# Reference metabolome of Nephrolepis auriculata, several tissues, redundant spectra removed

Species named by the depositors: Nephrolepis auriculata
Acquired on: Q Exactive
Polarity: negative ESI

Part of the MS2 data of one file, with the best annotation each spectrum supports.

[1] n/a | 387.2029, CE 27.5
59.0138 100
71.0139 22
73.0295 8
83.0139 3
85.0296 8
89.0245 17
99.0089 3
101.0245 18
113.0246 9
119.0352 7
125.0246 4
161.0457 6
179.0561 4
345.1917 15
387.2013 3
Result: C19H31O8-; most likely C19H32O8 as [M-H]-. No structure assigned.
Fragment ions: 59.0138: C2H3O2-; 71.0139: C3H3O2-; 73.0295: C3H5O2-; 85.0296: C4H5O2-; 89.0245: C3H5O3-; 101.0245: C4H5O3-; 113.0246: C5H5O3-; 119.0352: C4H7O4-; 161.0457: C6H9O5-; 387.2013: precursor

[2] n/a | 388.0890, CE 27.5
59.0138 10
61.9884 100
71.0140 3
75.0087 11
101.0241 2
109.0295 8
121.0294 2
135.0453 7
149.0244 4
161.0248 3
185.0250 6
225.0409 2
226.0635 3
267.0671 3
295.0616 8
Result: Ion formula probably C15H18NO11-.
Fragment ions: 59.0138: C2H3O2-; 75.0087: C2H3O3-; 109.0295: C6H5O2-; 135.0453: C8H7O2-

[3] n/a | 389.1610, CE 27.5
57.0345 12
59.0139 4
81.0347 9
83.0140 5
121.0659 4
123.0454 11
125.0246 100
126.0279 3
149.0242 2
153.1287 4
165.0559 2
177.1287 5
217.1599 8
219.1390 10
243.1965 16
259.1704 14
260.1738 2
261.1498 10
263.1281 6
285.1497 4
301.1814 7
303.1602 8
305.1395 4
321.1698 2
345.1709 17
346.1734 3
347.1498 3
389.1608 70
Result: C21H25O7-; most likely C21H26O7 as [M-H]-. No structure assigned.
Fragment ions: 57.0345: C3H5O-; 59.0139: C2H3O2-; 81.0347: C5H5O-; 83.0140: C4H3O2-; 123.0454: C7H7O2-; 125.0246: C6H5O3-; 177.1287: C12H17O-; 217.1599: C15H21O-; 219.1390: C14H19O2-; 259.1704: C17H23O2-; 261.1498: C16H21O3-; 301.1814: C19H25O3-; 303.1602: C18H23O4-; 345.1709: C20H25O5-; 389.1608: precursor

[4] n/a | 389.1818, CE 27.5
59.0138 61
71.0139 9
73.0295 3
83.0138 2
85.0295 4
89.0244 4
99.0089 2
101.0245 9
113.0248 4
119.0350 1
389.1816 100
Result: C18H29O9-; most likely C18H30O9 as [M-H]-. No structure assigned. Likely class: Prenol lipids.
Fragment ions: 59.0138: C2H3O2-; 71.0139: C3H3O2-; 73.0295: C3H5O2-; 85.0295: C4H5O2-; 89.0244: C3H5O3-; 101.0245: C4H5O3-; 113.0248: C5H5O3-; 389.1816: precursor

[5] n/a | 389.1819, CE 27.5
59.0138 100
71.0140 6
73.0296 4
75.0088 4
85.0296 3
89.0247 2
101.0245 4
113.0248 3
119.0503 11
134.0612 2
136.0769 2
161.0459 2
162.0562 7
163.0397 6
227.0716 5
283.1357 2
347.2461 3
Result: Composition C18H29O9-; not identified further.
Fragment ions: 59.0138: C2H3O2-; 71.0140: C3H3O2-; 119.0503: C8H7O-; 163.0397: C9H7O3-

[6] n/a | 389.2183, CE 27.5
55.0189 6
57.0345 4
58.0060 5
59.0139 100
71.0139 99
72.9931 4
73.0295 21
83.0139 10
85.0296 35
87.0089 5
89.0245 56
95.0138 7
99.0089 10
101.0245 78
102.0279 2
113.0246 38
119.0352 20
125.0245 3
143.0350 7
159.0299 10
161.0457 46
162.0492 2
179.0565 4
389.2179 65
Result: C19H33O8-; most likely C19H34O8 as [M-H]-. No structure assigned. Likely class: Prenol lipids.
Fragment ions: 55.0189: C3H3O-; 57.0345: C3H5O-; 59.0139: C2H3O2-; 71.0139: C3H3O2-; 72.9931: C2HO3-; 73.0295: C3H5O2-; 83.0139: C4H3O2-; 85.0296: C4H5O2-; 87.0089: C3H3O3-; 89.0245: C3H5O3-; 95.0138: C5H3O2-; 99.0089: C4H3O3-; 101.0245: C4H5O3-; 113.0246: C5H5O3-; 119.0352: C4H7O4-; 143.0350: C6H7O4-; 159.0299: C6H7O5-; 161.0457: C6H9O5-; 179.0565: C6H11O6-; 389.2179: precursor

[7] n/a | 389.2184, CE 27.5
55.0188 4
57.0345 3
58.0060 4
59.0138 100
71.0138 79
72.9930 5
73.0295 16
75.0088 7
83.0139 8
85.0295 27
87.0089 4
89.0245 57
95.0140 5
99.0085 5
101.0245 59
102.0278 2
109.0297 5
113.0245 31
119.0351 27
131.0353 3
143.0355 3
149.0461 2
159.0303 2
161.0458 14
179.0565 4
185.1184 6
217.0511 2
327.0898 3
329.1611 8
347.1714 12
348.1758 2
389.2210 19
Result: C19H33O8-; most likely C19H34O8 as [M-H]-. No structure assigned. Likely class: Prenol lipids.
Fragment ions: 59.0138: C2H3O2-; 71.0138: C3H3O2-; 72.9930: C2HO3-; 73.0295: C3H5O2-; 75.0088: C2H3O3-; 83.0139: C4H3O2-; 85.0295: C4H5O2-; 89.0245: C3H5O3-; 95.0140: C5H3O2-; 99.0085: C4H3O3-; 101.0245: C4H5O3-; 109.0297: C6H5O2-; 113.0245: C5H5O3-; 119.0351: C4H7O4-; 161.0458: C6H9O5-; 185.1184: C10H17O3-; 329.1611: C16H25O7-; 347.1714: C16H27O8-; 389.2210: precursor

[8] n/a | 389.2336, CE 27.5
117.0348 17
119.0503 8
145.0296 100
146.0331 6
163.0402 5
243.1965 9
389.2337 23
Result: C23H33O5-; most likely C23H34O5 as [M-H]-. No structure assigned.
Fragment ions: 117.0348: C8H5O-; 119.0503: C8H7O-; 145.0296: C9H5O2-; 163.0402: C9H7O3-; 243.1965: C14H27O3-; 389.2337: precursor
Possible structures for C23H34O5 [M-H]- (probability): O=C(O)CCCCCCCCCCCCCOC(=O)C=Cc1ccc(O)cc1 (in silico) 0.10; other 0.90

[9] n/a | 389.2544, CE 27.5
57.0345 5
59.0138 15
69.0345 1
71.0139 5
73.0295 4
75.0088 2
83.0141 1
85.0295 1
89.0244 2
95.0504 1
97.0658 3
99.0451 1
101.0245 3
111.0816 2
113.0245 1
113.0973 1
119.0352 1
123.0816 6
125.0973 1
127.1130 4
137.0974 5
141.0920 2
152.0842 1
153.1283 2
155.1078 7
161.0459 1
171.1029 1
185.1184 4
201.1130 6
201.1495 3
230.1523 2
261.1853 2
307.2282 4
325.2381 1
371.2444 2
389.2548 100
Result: C20H37O7-; most likely C20H38O7 as [M-H]-. No structure assigned.
Fragment ions: 57.0345: C3H5O-; 59.0138: C2H3O2-; 69.0345: C4H5O-; 71.0139: C3H3O2-; 73.0295: C3H5O2-; 75.0088: C2H3O3-; 83.0141: C4H3O2-; 85.0295: C4H5O2-; 89.0244: C3H5O3-; 95.0504: C6H7O-; 97.0658: C6H9O-; 99.0451: C5H7O2-; 101.0245: C4H5O3-; 111.0816: C7H11O-; 113.0245: C5H5O3-; 113.0973: C7H13O-; 119.0352: C4H7O4-; 123.0816: C8H11O-; 125.0973: C8H13O-; 127.1130: C8H15O-; 137.0974: C9H13O-; 141.0920: C8H13O2-; 153.1283: C10H17O-; 155.1078: C9H15O2-; 161.0459: C6H9O5-; 171.1029: C9H15O3-; 185.1184: C10H17O3-; 201.1130: C10H17O4-; 201.1495: C11H21O3-; 307.2282: C19H31O3-; 371.2444: C20H35O6-; 389.2548: precursor

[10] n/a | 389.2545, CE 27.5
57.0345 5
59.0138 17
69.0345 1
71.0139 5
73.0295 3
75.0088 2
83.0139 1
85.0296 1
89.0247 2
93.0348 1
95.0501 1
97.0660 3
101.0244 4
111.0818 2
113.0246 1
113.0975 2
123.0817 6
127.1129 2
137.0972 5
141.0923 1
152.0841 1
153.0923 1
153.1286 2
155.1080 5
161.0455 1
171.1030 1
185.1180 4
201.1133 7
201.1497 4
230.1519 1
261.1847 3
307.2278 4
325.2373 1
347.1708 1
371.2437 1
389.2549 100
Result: C20H37O7-; most likely C20H38O7 as [M-H]-. No structure assigned.
Fragment ions: 57.0345: C3H5O-; 59.0138: C2H3O2-; 69.0345: C4H5O-; 71.0139: C3H3O2-; 73.0295: C3H5O2-; 75.0088: C2H3O3-; 83.0139: C4H3O2-; 85.0296: C4H5O2-; 89.0247: C3H5O3-; 93.0348: C6H5O-; 95.0501: C6H7O-; 97.0660: C6H9O-; 101.0244: C4H5O3-; 111.0818: C7H11O-; 113.0246: C5H5O3-; 113.0975: C7H13O-; 123.0817: C8H11O-; 127.1129: C8H15O-; 137.0972: C9H13O-; 141.0923: C8H13O2-; 153.0923: C9H13O2-; 153.1286: C10H17O-; 155.1080: C9H15O2-; 161.0455: C6H9O5-; 171.1030: C9H15O3-; 185.1180: C10H17O3-; 201.1133: C10H17O4-; 201.1497: C11H21O3-; 307.2278: C19H31O3-; 389.2549: precursor

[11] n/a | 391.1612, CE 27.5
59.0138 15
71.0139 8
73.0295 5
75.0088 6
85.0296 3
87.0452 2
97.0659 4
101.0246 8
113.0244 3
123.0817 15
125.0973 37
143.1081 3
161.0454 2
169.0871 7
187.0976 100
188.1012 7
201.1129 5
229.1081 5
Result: Composition C17H27O10-; not identified further.
Fragment ions: 59.0138: C2H3O2-; 71.0139: C3H3O2-; 73.0295: C3H5O2-; 75.0088: C2H3O3-; 101.0246: C4H5O3-; 123.0817: C8H11O-; 125.0973: C8H13O-; 169.0871: C9H13O3-; 187.0976: C9H15O4-; 201.1129: C10H17O4-; 229.1081: C11H17O5-

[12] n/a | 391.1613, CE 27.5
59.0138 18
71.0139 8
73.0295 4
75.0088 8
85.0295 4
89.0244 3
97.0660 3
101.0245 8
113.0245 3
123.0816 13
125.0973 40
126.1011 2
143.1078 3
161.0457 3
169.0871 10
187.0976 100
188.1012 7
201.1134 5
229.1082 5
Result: C17H27O10-; most likely C17H28O10 as [M-H]-. No structure assigned.
Fragment ions: 59.0138: C2H3O2-; 71.0139: C3H3O2-; 73.0295: C3H5O2-; 75.0088: C2H3O3-; 101.0245: C4H5O3-; 123.0816: C8H11O-; 125.0973: C8H13O-; 169.0871: C9H13O3-; 187.0976: C9H15O4-; 201.1134: C10H17O4-; 229.1082: C11H17O5-
Possible structures for C17H28O10 [M-H]- (probability): CC(=O)OCC1OC(OC(=O)CCCCCCCC(=O)O)C(O)C(O)C1O (in silico) 0.10; other 0.90

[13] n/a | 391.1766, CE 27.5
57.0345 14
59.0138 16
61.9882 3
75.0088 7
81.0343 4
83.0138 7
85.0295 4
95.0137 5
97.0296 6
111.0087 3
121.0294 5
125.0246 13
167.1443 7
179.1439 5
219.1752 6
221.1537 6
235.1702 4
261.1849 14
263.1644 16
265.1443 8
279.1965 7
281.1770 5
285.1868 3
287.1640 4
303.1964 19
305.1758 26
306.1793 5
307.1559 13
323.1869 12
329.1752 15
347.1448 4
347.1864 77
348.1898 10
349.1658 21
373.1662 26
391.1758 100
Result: C21H27O7-; most likely C21H28O7 as [M-H]-. No structure assigned.
Fragment ions: 57.0345: C3H5O-; 59.0138: C2H3O2-; 75.0088: C2H3O3-; 81.0343: C5H5O-; 83.0138: C4H3O2-; 85.0295: C4H5O2-; 95.0137: C5H3O2-; 97.0296: C5H5O2-; 111.0087: C5H3O3-; 121.0294: C7H5O2-; 125.0246: C6H5O3-; 167.1443: C11H19O-; 179.1439: C12H19O-; 219.1752: C15H23O-; 235.1702: C15H23O2-; 285.1868: C19H25O2-; 305.1758: C18H25O4-; 307.1559: C17H23O5-; 347.1864: C20H27O5-; 349.1658: C19H25O6-; 373.1662: C21H25O6-; 391.1758: precursor

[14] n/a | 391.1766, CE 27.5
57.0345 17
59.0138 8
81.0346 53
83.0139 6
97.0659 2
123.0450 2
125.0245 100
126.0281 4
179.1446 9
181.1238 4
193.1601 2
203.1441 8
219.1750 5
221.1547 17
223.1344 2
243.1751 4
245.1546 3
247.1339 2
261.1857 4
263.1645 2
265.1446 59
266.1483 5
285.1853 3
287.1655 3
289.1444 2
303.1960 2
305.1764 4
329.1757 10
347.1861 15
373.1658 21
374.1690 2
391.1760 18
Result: Composition C21H27O7-; not identified further.
Fragment ions: 57.0345: C3H5O-; 59.0138: C2H3O2-; 81.0346: C5H5O-; 83.0139: C4H3O2-; 125.0245: C6H5O3-; 179.1446: C12H19O-; 203.1441: C14H19O-; 221.1547: C14H21O2-; 265.1446: C15H21O4-; 373.1658: C21H25O6-; 391.1760: precursor

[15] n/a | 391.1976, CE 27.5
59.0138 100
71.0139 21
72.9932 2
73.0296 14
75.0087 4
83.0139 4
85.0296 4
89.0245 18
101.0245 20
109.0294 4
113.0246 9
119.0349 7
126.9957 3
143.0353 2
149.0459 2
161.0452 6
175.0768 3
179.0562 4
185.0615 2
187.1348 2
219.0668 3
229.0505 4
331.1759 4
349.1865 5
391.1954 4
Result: Composition C18H31O9-; not identified further.
Fragment ions: 59.0138: C2H3O2-; 71.0139: C3H3O2-; 73.0296: C3H5O2-; 75.0087: C2H3O3-; 83.0139: C4H3O2-; 89.0245: C3H5O3-; 101.0245: C4H5O3-; 113.0246: C5H5O3-; 119.0349: C4H7O4-; 161.0452: C6H9O5-; 179.0562: C6H11O6-; 391.1954: precursor

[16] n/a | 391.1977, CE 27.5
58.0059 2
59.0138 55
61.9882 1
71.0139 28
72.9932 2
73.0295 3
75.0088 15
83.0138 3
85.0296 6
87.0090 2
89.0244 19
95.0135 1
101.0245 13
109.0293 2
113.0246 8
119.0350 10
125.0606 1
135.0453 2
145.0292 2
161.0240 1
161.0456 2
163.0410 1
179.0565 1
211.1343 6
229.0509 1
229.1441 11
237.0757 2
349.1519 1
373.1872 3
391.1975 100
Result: Composition C18H31O9-; not identified further.
Fragment ions: 59.0138: C2H3O2-; 71.0139: C3H3O2-; 73.0295: C3H5O2-; 75.0088: C2H3O3-; 83.0138: C4H3O2-; 85.0296: C4H5O2-; 89.0244: C3H5O3-; 101.0245: C4H5O3-; 109.0293: C6H5O2-; 113.0246: C5H5O3-; 119.0350: C4H7O4-; 145.0292: C9H5O2-; 211.1343: C12H19O3-; 373.1872: C18H29O8-; 391.1975: precursor

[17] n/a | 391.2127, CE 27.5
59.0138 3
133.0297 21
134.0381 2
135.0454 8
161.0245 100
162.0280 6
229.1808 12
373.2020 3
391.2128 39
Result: C22H31O6-; most likely C22H32O6 as [M-H]-. No structure assigned.
Fragment ions: 133.0297: C8H5O2-; 135.0454: C8H7O2-; 161.0245: C9H5O3-; 229.1808: C13H25O3-; 391.2128: precursor
Possible structures for C22H32O6 [M-H]- (probability): O=C(O)CCCCCCCCCCCCOC(=O)C=Cc1ccc(O)c(O)c1 (in silico) 0.24; other 0.76

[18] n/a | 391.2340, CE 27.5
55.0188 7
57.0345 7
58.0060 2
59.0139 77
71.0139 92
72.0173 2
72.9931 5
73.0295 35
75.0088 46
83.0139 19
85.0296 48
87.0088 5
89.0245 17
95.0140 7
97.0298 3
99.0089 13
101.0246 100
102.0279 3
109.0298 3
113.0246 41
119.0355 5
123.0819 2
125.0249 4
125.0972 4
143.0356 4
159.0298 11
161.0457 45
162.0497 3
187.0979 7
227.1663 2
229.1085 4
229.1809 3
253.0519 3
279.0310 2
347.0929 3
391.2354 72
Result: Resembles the [M-H]- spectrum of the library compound (CC(O)C=CC1C(C)C(OC2OC(CO)C(O)C(O)C2O)C(O)CC1(C)C, m/z 389.2181); the precursor differs by +H2. So [M-H]- of C19H36O8. The scaffold is a hypothesis.
Fragment ions: 55.0188: C3H3O-; 57.0345: C3H5O-; 59.0139: C2H3O2-; 71.0139: C3H3O2-; 72.9931: C2HO3-; 73.0295: C3H5O2-; 75.0088: C2H3O3-; 83.0139: C4H3O2-; 85.0296: C4H5O2-; 87.0088: C3H3O3-; 89.0245: C3H5O3-; 95.0140: C5H3O2-; 97.0298: C5H5O2-; 99.0089: C4H3O3-; 101.0246: C4H5O3-; 113.0246: C5H5O3-; 119.0355: C4H7O4-; 125.0249: C6H5O3-; 143.0356: C6H7O4-; 159.0298: C6H7O5-; 161.0457: C6H9O5-; 227.1663: C13H23O3-; 229.1809: C13H25O3-; 391.2354: precursor
